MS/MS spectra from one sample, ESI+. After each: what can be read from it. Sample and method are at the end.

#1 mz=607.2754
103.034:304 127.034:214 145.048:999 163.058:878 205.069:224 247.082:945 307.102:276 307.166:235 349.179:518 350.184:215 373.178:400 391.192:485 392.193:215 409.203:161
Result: C31H43O12+; most likely C31H42O12 as [M+H]+. No structure assigned. Confidence 0.94. Eluted at 3.2 min.
Fragment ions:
- 391.192: C18H31O9+
- 349.179: C23H25O3+
- 307.166: C21H23O2+
- 307.102: C12H19O9+
- 247.082: C10H15O7+
- 205.069: C8H13O6+
- 163.058: C6H11O5+
- 145.048: C6H9O4+

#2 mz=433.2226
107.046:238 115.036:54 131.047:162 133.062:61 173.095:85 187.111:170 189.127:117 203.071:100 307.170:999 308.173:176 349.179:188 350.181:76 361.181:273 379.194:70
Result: C24H33O7+; most likely C24H32O7 as [M+H]+. No structure assigned. Confidence 0.99. Eluted at 3.0 min.
Fragment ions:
- 361.181: C24H25O3+ (H8O4 lost)
- 349.179: C23H25O3+ (CH8O4 lost)
- 307.170: C21H23O2+
- 203.071: C12H11O3+
- 189.127: C13H17O+
- 187.111: C13H15O+
- 173.095: C12H13O+
- 131.047: C9H7O+

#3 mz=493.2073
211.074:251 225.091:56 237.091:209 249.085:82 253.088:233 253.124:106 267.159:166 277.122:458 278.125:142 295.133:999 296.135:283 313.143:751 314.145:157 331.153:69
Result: C25H33O10+; most likely C25H32O10 as [M+H]+. No structure assigned. Confidence 0.92. Eluted at 2.6 min.
Fragment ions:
- 331.153: C19H23O5+
- 313.143: C19H21O4+
- 295.133: C19H19O3+
- 267.159: C15H23O4+
- 237.091: C16H13O2+
- 225.091: C15H13O2+
- 211.074: C14H11O2+

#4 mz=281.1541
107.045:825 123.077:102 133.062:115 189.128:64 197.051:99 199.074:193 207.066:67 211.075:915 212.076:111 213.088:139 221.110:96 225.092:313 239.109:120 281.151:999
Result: Composition C19H21O2+; not identified further. Confidence 0.98. Eluted at 3.1 min.
Structure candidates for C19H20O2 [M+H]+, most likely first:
- 0.25 4-O-Methylhonokiol, C=CCc1ccc(O)c(-c2ccc(OC)c(CC=C)c2)c1
- 0.75 other
Fragment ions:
- 281.151: precursor
- 225.092: C15H13O2+ (C4H8 lost)
- 213.088: C14H13O2+ (C5H8 lost)
- 211.075: C14H11O2+ (C5H10 lost)
- 199.074: C13H11O2+ (C6H10 lost)
- 189.128: C13H17O+ (C6H4O lost)

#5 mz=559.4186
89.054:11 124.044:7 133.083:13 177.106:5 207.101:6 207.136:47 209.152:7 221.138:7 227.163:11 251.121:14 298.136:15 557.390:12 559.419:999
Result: C29H60NaO8+; most likely C29H60O8 as [M+Na]+. No structure assigned. Likely class: Organooxygen compounds. Another ion of the same compound would help confirm this. Confidence 0.91. Eluted at 5.5 min.
Fragment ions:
- 559.419: precursor
- 207.101: C12H15O3+

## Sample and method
Source: Homo sapiens
Instrument: maXis
Material: skin
Clinical group: healthy
Data set: DrugMetabolism
MassIVE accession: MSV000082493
